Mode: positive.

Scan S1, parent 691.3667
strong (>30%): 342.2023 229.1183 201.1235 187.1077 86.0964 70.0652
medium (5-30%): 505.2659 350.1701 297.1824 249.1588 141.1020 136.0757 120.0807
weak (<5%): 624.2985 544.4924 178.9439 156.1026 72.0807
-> Ion C33H51N6O10+, likely [M+H]+ of C33H50N6O10; structure open. Retention 4.3 min.
Assigned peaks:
  70.0652 = C4H8N+
  86.0964 = C5H12N+
  120.0807 = C8H10N+
  136.0757 = C8H10NO+
  141.1020 = C7H13N2O+
  156.1026 = C8H14NO2+
  187.1077 = C8H15N2O3+
  201.1235 = C9H17N2O3+
  229.1183 = C10H17N2O4+
  297.1824 = C16H21N6+
  342.2023 = C16H28N3O5+
  350.1701 = C17H24N3O5+
  505.2659 = C25H37N4O7+

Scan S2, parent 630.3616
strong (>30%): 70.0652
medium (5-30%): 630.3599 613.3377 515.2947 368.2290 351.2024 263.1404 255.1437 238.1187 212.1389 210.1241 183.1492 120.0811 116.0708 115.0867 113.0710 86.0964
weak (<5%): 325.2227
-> Ion C31H48N7O7+, likely [M+H]+ of C31H47N7O7; structure open. Likely class: Polypeptides. Retention 4.3 min.
Assigned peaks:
  70.0652 = C4H8N+
  86.0964 = C5H12N+
  113.0710 = C5H9N2O+
  115.0867 = C5H11N2O+
  116.0708 = C5H10NO2+
  120.0811 = C8H10N+
  183.1492 = C10H19N2O+
  210.1241 = C10H16N3O2+
  212.1389 = C10H18N3O2+
  238.1187 = C11H16N3O3+
  255.1437 = C10H23O7+
  351.2024 = C17H27N4O4+
  368.2290 = C17H30N5O4+
  630.3599 = C31H48N7O7+ (precursor)

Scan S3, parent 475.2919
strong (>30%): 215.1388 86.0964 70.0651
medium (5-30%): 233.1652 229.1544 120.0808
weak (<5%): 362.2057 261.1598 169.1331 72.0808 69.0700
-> Composition C25H39N4O5+; not identified further. Retention 4.4 min.
Assigned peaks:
  70.0651 = C4H8N+
  86.0964 = C5H12N+
  120.0808 = C8H10N+
  215.1388 = C10H19N2O3+
  229.1544 = C11H21N2O3+
  233.1652 = C14H21N2O+

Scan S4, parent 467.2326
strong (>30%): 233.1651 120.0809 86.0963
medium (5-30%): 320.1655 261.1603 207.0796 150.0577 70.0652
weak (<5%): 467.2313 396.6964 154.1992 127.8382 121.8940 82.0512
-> Ion C22H35N4O5S+, likely [M+H]+ of C22H34N4O5S; structure open. Likely class: Polypeptides. Retention 4.4 min.
Assigned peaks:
  70.0652 = C4H8N+
  86.0963 = C5H12N+
  120.0809 = C8H10N+
  150.0577 = C5H12NO2S+
  233.1651 = C14H21N2O+
  261.1603 = C15H21N2O2+
  320.1655 = C21H22NO2+
  467.2313 = C22H35N4O5S+ (precursor)

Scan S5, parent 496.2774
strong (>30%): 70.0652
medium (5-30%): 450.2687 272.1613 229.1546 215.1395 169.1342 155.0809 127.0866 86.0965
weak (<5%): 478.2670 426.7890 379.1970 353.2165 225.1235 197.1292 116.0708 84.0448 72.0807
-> Ion C23H38N5O7+, likely [M+H]+ of C23H37N5O7; structure open. Retention 4.4 min.
Assigned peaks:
  70.0652 = C4H8N+
  86.0965 = C5H12N+
  127.0866 = C6H11N2O+
  155.0809 = C7H11N2O2+
  169.1342 = C9H17N2O+
  197.1292 = C10H17N2O2+
  215.1395 = C10H19N2O3+
  229.1546 = C11H21N2O3+
  272.1613 = C12H22N3O4+
  379.1970 = C18H27N4O5+
  478.2670 = C23H36N5O6+ loss of H2O

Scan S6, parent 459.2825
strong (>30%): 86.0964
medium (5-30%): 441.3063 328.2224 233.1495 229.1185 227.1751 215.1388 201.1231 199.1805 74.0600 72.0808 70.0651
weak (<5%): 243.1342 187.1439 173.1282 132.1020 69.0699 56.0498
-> Ion C21H39N4O7+, likely [M+H]+ of C21H38N4O7; structure open. Likely class: Carboxylic acids and derivatives. Retention 4.4 min.
Assigned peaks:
  69.0699 = C5H9+
  70.0651 = C4H8N+
  72.0808 = C4H10N+
  74.0600 = C3H8NO+
  86.0964 = C5H12N+
  132.1020 = C6H14NO2+
  173.1282 = C8H17N2O2+
  199.1805 = C11H23N2O+
  201.1231 = C9H17N2O3+
  215.1388 = C10H19N2O3+
  227.1751 = C12H23N2O2+
  229.1185 = C10H17N2O4+
  233.1495 = C10H21N2O4+
  328.2224 = C16H30N3O4+

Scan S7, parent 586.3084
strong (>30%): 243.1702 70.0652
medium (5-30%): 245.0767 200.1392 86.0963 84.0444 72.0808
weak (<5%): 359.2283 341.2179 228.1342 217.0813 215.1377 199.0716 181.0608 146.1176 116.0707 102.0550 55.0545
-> Ion C26H44N5O10+, likely [M+H]+ of C26H43N5O10; structure open. Likely class: Polypeptides. Retention 4.4 min.
Assigned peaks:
  70.0652 = C4H8N+
  72.0808 = C4H10N+
  84.0444 = C4H6NO+
  86.0963 = C5H12N+
  102.0550 = C4H8NO2+
  181.0608 = C8H9N2O3+
  200.1392 = C9H18N3O2+
  243.1702 = C12H23N2O3+
  245.0767 = C9H13N2O6+

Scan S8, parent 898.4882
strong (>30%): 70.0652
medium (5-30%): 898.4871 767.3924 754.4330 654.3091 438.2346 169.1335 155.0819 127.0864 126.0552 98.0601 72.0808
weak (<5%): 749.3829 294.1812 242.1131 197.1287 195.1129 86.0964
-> Ion C40H68N9O14+, likely [M+H]+ of C40H67N9O14; structure open. Retention 4.5 min.
Assigned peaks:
  70.0652 = C4H8N+
  72.0808 = C4H10N+
  98.0601 = C5H8NO+
  126.0552 = C6H8NO2+
  127.0864 = C6H11N2O+
  155.0819 = C7H11N2O2+
  169.1335 = C9H17N2O+
  654.3091 = C28H44N7O11+
  767.3924 = C34H55N8O12+
  898.4871 = C40H68N9O14+ (precursor)

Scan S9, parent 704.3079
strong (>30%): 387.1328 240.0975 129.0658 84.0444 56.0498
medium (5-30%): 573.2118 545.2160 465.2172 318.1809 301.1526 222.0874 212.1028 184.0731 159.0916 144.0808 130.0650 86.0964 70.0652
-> Ion C32H46N7O9S+, likely [M+H]+ of C32H45N7O9S; structure open. Retention 4.5 min.
Assigned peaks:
  56.0498 = C3H6N+
  70.0652 = C4H8N+
  84.0444 = C4H6NO+
  86.0964 = C5H12N+
  129.0658 = C5H9N2O2+
  130.0650 = C9H8N+
  144.0808 = C10H10N+
  159.0916 = C10H11N2+
  212.1028 = C9H14N3O3+
  222.0874 = C10H12N3O3+
  240.0975 = C10H14N3O4+
  318.1809 = C17H24N3O3+
  573.2118 = C26H33N6O7S+

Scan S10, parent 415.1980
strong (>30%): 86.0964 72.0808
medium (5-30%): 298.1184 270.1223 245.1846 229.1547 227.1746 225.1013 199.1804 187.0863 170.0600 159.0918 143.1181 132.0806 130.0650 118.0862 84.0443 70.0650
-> Ion C21H27N4O5+, likely [M+H]+ of C21H26N4O5; structure open. Retention 4.5 min.
Candidates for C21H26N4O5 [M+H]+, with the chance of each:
  0.17 CC(C)C(NC(=O)C(Cc1c[nH]c2ccccc12)NC(=O)C1CCC(=O)N1)C(=O)O (in silico)
  0.83 something else
Assigned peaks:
  70.0650 = C4H8N+
  72.0808 = C4H10N+
  84.0443 = C4H6NO+
  86.0964 = C5H12N+
  118.0862 = C5H12NO2+
  130.0650 = C9H8N+
  132.0806 = C9H10N+
  143.1181 = C7H15N2O+
  159.0918 = C10H11N2+
  170.0600 = C11H8NO+
  187.0863 = C11H11N2O+
  225.1013 = C14H13N2O+
  229.1547 = C11H21N2O3+
  270.1223 = C12H18N2O5+•
  298.1184 = C16H16N3O3+

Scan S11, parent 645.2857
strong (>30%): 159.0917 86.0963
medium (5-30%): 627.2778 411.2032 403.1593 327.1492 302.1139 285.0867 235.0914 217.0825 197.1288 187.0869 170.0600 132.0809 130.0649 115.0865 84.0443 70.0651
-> Ion C30H41N6O10+, likely [M+H]+ of C30H40N6O10; structure open. Retention 4.5 min.
Candidates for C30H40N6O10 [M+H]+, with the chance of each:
  0.07 CCC(C)C(NC(=O)C1CCC(=O)N1)C(=O)NC(Cc1c[nH]c2ccccc12)C(=O)NC(CC(=O)O)C(=O)NC(C(=O)O)C(C)O (in silico)
  0.03 CC(C)CC(NC(=O)C1CCC(=O)N1)C(=O)NC(Cc1c[nH]c2ccccc12)C(=O)NC(CC(=O)O)C(=O)NC(C(=O)O)C(C)O (in silico)
  0.90 something else
Assigned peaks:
  70.0651 = C4H8N+
  84.0443 = C4H6NO+
  86.0963 = C5H12N+
  115.0865 = C5H11N2O+
  130.0649 = C9H8N+
  132.0809 = C9H10N+
  159.0917 = C10H11N2+
  170.0600 = C11H8NO+
  187.0869 = C11H11N2O+
  197.1288 = C10H17N2O2+
  285.0867 = C15H13N2O4+
  302.1139 = C15H16N3O4+
  327.1492 = C22H19N2O+
  403.1593 = C18H27O10+
  627.2778 = C30H39N6O9+ loss of H2O

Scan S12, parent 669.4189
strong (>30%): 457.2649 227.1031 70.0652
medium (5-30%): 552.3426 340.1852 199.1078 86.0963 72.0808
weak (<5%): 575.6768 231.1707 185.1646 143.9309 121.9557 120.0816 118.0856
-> Ion C32H57N6O9+, likely [M+H]+ of C32H56N6O9; structure open. Retention 4.5 min.
Assigned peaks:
  70.0652 = C4H8N+
  72.0808 = C4H10N+
  86.0963 = C5H12N+
  199.1078 = C9H15N2O3+
  231.1707 = C11H23N2O3+
  457.2649 = C21H37N4O7+

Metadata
Sample origin: Homo sapiens
Acquired on: Q Exactive
Sample: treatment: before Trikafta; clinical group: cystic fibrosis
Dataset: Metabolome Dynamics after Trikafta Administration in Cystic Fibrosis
Keywords: Cystic fibrosis, TRIKAFTA
